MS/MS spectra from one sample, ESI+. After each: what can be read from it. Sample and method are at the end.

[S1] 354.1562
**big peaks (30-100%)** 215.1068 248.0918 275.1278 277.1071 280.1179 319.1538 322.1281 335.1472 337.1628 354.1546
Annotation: Fragment formulas: 322.1281 C16H20NO6+, 280.1179 C14H18NO5+, 277.1071 C15H17O5+, 275.1278 C16H19O4+, 248.0918 C13H14NO4+, 215.1068 C14H15O2+. The ion is C17H24NO7+. Estimated probability 0.96. It comes off at 5.8 min.

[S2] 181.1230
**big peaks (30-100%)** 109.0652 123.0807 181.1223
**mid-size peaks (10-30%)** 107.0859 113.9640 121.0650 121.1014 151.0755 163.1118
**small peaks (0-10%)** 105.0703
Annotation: Main product ions: 163.1118 C11H15O+, 151.0755 C9H11O2+, 123.0807 C8H11O+, 121.1014 C9H13+, 121.0650 C8H9O+, 109.0652 C7H9O+. The ion is C11H17O2+. Estimated probability 1.00. It comes off at 5.9 min.

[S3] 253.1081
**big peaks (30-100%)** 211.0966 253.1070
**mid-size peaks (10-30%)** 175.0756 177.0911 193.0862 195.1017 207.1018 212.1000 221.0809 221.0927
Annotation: Main product ions: 211.0966 C11H15O4+, 193.0862 C11H13O3+, 177.0911 C11H13O2+. The ion is C13H17O5+. Estimated probability 1.00. It comes off at 5.6 min.

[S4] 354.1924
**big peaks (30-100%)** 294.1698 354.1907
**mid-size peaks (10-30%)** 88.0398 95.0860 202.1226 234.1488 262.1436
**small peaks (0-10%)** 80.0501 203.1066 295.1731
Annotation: Assigned ions: 294.1698 C16H24NO4+, 88.0398 C3H6NO2+. Likely formula C18H27NO6 ([M+H]+, ion C18H28NO6+). Estimated probability 0.97. It comes off at 5.8 min.
Chance of each structure for C18H27NO6 [M+H]+: COC(=O)CC1C(C(C)=CC=CC(C)C(=O)OC)CNC1C(=O)OC (in silico) (14%); none of these (86%)

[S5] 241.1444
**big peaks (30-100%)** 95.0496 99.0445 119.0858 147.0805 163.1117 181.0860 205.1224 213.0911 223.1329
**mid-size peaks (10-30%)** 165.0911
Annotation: Main product ions: 223.1329 C13H19O3+, 205.1224 C13H17O2+, 181.0860 C10H13O3+, 163.1117 C11H15O+. Likely formula C13H20O4 ([M+H]+, ion C13H21O4+). Estimated probability 0.85. It comes off at 5.5 min.

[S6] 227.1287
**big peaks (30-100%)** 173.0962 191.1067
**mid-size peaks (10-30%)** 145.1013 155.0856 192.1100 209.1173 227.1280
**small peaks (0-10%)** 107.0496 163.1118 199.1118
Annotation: Fragments: 209.1173 C12H17O3+, 191.1067 C12H15O2+, 173.0962 C12H13O+, 155.0856 C12H11+. Likely formula C12H18O4 ([M+H]+, ion C12H19O4+). Estimated probability 0.88. It comes off at 5.7 min.

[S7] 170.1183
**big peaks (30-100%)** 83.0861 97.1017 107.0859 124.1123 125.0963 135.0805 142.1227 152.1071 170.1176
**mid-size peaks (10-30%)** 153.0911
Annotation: Fragments: 125.0963 C8H13O+, 97.1017 C7H13+. The ion is C9H16NO2+. Estimated probability 1.00. It comes off at 5.7 min.

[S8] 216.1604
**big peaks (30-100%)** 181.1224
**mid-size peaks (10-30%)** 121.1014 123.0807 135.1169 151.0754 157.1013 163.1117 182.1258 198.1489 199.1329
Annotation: Assigned ions: 181.1224 C11H17O2+, 163.1117 C11H15O+, 123.0807 C8H11O+. Likely formula C11H18O3 ([M+NH4]+, ion C11H22NO3+). Estimated probability 0.98. It comes off at 5.8 min.

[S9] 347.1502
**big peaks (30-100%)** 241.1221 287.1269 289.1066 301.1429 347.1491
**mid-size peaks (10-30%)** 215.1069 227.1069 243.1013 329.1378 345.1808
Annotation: Peaks explained: 301.1429 C18H21O4+, 289.1066 C16H17O5+, 241.1221 C16H17O2+, 215.1069 C14H15O2+. The ion is C19H23O6+. Estimated probability 1.00. It comes off at 5.6 min.

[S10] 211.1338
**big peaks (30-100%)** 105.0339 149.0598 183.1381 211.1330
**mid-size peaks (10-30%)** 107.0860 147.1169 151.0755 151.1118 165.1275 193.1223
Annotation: Fragment formulas: 183.1381 C11H19O2+, 165.1275 C11H17O+, 149.0598 C9H9O2+, 105.0339 C7H5O+. The ion is C12H19O3+. Estimated probability 1.00. It comes off at 5.9 min.

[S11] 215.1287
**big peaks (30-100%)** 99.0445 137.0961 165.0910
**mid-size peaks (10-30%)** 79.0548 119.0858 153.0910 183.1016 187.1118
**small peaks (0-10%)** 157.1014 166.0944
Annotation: Assigned ions: 165.0910 C10H13O2+, 137.0961 C9H13O+, 99.0445 C5H7O2+. The ion is C11H19O4+. Estimated probability 1.00. It comes off at 5.7 min.

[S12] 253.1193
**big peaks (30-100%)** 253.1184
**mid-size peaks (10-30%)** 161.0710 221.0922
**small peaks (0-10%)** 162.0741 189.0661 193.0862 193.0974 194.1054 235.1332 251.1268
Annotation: Main product ions: 221.0922 C11H13N2O3+, 193.0974 C10H13N2O2+, 193.0862 C11H13O3+, 189.0661 C10H9N2O2+, 161.0710 C9H9N2O+. Likely formula C12H16N2O4 ([M+H]+, ion C12H17N2O4+). Estimated probability 0.95. It comes off at 5.7 min.
Chance of each structure for C12H16N2O4 [M+H]+: methyl 3-[5-(3-methoxy-3-oxopropyl)pyrazin-2-yl]propanoate, COC(=O)CCc1cnc(CCC(=O)OC)cn1 (11%); none of these (89%)

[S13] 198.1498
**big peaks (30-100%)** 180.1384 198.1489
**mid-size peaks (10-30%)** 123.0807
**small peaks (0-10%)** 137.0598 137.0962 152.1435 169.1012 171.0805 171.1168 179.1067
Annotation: The ion is C11H20NO2+. Estimated probability 1.00. It comes off at 5.8 min.

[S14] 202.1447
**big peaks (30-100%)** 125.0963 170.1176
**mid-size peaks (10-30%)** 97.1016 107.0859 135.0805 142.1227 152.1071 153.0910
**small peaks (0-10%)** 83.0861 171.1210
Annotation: Fragment formulas: 170.1176 C9H16NO2+, 125.0963 C8H13O+, 97.1016 C7H13+. Likely formula C10H19NO3 ([M+H]+, ion C10H20NO3+). Likely class: Fatty Acyls. Estimated probability 0.98. It comes off at 5.7 min.
Chance of each structure for C10H19NO3 [M+H]+: methyl 9-amino-9-oxononanoate, COC(=O)CCCCCCCC(N)=O (42%); 10-amino-10-oxodecanoic acid, NC(=O)CCCCCCCCC(=O)O (3%); 8-amino-3,6-dimethyl-8-oxooctanoic acid, CC(CCC(C)CC(=O)O)CC(N)=O (3%); none of these (52%)

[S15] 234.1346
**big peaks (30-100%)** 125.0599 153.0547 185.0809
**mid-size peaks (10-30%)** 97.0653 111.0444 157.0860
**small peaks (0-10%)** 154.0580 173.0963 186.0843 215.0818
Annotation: Fragment formulas: 185.0809 C9H13O4+, 157.0860 C8H13O3+, 153.0547 C8H9O3+, 125.0599 C7H9O2+. Likely formula C10H16O5 ([M+NH4]+, ion C10H20NO5+). Estimated probability 1.00. It comes off at 5.5 min.

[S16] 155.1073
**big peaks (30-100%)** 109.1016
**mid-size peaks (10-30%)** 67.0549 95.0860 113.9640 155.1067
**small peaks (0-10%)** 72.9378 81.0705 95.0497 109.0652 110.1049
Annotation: Fragment formulas: 109.1016 C8H13+, 109.0652 C7H9O+, 95.0860 C7H11+, 95.0497 C6H7O+, 81.0705 C6H9+, 67.0549 C5H7+. The ion is C9H15O2+. Estimated probability 1.00. It comes off at 5.6 min.

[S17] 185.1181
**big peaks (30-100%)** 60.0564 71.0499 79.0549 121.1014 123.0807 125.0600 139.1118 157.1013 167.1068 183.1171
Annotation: Main product ions: 167.1068 C10H15O2+, 139.1118 C9H15O+, 125.0600 C7H9O2+, 121.1014 C9H13+, 79.0549 C6H7+, 71.0499 C4H7O+. The ion is C10H17O3+. Estimated probability 0.99. It comes off at 5.8 min.

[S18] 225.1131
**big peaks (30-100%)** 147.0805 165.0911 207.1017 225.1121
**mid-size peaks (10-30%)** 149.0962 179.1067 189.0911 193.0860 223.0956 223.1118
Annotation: Fragments: 207.1017 C12H15O3+, 165.0911 C10H13O2+, 147.0805 C10H11O+. The ion is C12H17O4+. Estimated probability 1.00. It comes off at 5.9 min.

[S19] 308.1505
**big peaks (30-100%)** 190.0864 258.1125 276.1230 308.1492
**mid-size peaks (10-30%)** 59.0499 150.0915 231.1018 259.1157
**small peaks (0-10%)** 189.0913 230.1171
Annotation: Fragments: 276.1230 C15H18NO4+, 258.1125 C15H16NO3+, 190.0864 C11H12NO2+. The ion is C16H22NO5+. Estimated probability 1.00. It comes off at 5.6 min.

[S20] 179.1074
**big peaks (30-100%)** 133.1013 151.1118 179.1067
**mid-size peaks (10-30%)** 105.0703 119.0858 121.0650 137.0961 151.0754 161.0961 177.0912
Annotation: Fragments: 161.0961 C11H13O+, 151.1118 C10H15O+, 133.1013 C10H13+, 121.0650 C8H9O+, 119.0858 C9H11+, 105.0703 C8H9+. The ion is C11H15O2+. Estimated probability 1.00. It comes off at 5.6 min.

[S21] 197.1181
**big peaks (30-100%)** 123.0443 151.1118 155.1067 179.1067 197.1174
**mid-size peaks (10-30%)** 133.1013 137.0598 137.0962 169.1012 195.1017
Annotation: Assigned ions: 179.1067 C11H15O2+, 155.1067 C9H15O2+, 151.1118 C10H15O+. The ion is C11H17O3+. Estimated probability 1.00. It comes off at 5.6 min.

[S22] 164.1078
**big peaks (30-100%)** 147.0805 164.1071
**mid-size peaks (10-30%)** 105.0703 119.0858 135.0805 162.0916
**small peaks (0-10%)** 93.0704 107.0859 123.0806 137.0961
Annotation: Main product ions: 147.0805 C10H11O+, 135.0805 C9H11O+, 119.0858 C9H11+, 105.0703 C8H9+. The ion is C10H14NO+. Estimated probability 0.99. It comes off at 5.9 min.

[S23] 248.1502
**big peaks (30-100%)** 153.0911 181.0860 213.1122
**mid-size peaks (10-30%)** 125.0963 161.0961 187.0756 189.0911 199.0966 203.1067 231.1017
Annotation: Fragment formulas: 213.1122 C11H17O4+, 181.0860 C10H13O3+, 153.0911 C9H13O2+. Likely formula C11H18O5 ([M+NH4]+, ion C11H22NO5+). Estimated probability 0.99. It comes off at 5.7 min.

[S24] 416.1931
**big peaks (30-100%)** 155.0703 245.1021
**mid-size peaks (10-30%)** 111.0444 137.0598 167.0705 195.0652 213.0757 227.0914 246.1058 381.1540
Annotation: Fragments: 245.1021 C11H17O6+, 195.0652 C10H11O4+, 155.0703 C8H11O3+. Likely formula C19H26O9 ([M+NH4]+, ion C19H30NO9+). Estimated probability 0.97. It comes off at 5.6 min.

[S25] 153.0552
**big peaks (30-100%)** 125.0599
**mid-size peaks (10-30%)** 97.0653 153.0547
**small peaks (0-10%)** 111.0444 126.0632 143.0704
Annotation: Assigned ions: 125.0599 C7H9O2+, 111.0444 C6H7O2+, 97.0653 C6H9O+. The ion is C8H9O3+. Estimated probability 1.00. It comes off at 5.5 min.

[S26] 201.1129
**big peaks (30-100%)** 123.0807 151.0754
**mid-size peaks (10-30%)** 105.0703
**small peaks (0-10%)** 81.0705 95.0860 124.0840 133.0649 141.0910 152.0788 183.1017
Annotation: Fragment formulas: 151.0754 C9H11O2+, 123.0807 C8H11O+, 105.0703 C8H9+. The ion is C10H17O4+. Estimated probability 1.00. It comes off at 5.8 min.

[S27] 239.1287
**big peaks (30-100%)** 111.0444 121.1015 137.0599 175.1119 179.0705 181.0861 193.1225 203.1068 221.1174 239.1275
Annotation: Fragments: 221.1174 C13H17O3+, 193.1225 C12H17O2+, 121.1015 C9H13+. The ion is C13H19O4+. Estimated probability 1.00. It comes off at 5.5 min.

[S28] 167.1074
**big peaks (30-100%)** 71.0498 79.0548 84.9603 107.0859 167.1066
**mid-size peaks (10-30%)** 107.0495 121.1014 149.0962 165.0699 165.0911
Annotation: Peaks explained: 107.0859 C8H11+, 79.0548 C6H7+, 71.0498 C4H7O+. The ion is C10H15O2+. Estimated probability 1.00. It comes off at 5.8 min.

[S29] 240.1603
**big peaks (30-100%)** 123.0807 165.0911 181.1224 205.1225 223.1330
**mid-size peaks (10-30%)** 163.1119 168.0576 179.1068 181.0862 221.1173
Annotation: Peaks explained: 223.1330 C13H19O3+, 181.1224 C11H17O2+, 165.0911 C10H13O2+, 123.0807 C8H11O+. The ion is C13H22NO3+. Estimated probability 1.00. It comes off at 5.6 min.

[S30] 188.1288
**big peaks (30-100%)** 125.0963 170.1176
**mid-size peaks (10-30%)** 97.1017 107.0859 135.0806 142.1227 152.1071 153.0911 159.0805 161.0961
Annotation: Assigned ions: 170.1176 C9H16NO2+, 152.1071 C9H14NO+, 125.0963 C8H13O+. Likely formula C9H17NO3 ([M+H]+, ion C9H18NO3+). Likely class: Fatty Acyls. Estimated probability 0.94. It comes off at 5.7 min.
Chance of each structure for C9H17NO3 [M+H]+: 9-amino-9-oxononanoic acid, NC(=O)CCCCCCCC(=O)O (31%); 8-amino-7-oxononanoic acid, CC(N)C(=O)CCCCCC(=O)O (7%); 8-amino-2-methyl-8-oxooctanoic acid, CC(CCCCCC(N)=O)C(=O)O (5%); none of these (57%)

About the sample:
Listed for the study as a whole: Synechococcus, environmental samples
Mass spectrometer: Q Exactive HF-X
Preparation in this study: Solid-phase extracted (PPL) marine DOM samples; LC-MS/MS on Q Exactive HF-X, positive ionisation, MS2 acquisition.
Method: positive mode, MS2, Q Exactive HF-X
Data set: DOM Interlab-LCMS 2021 - lab 18
Tags: DOM, Interlab LCMS
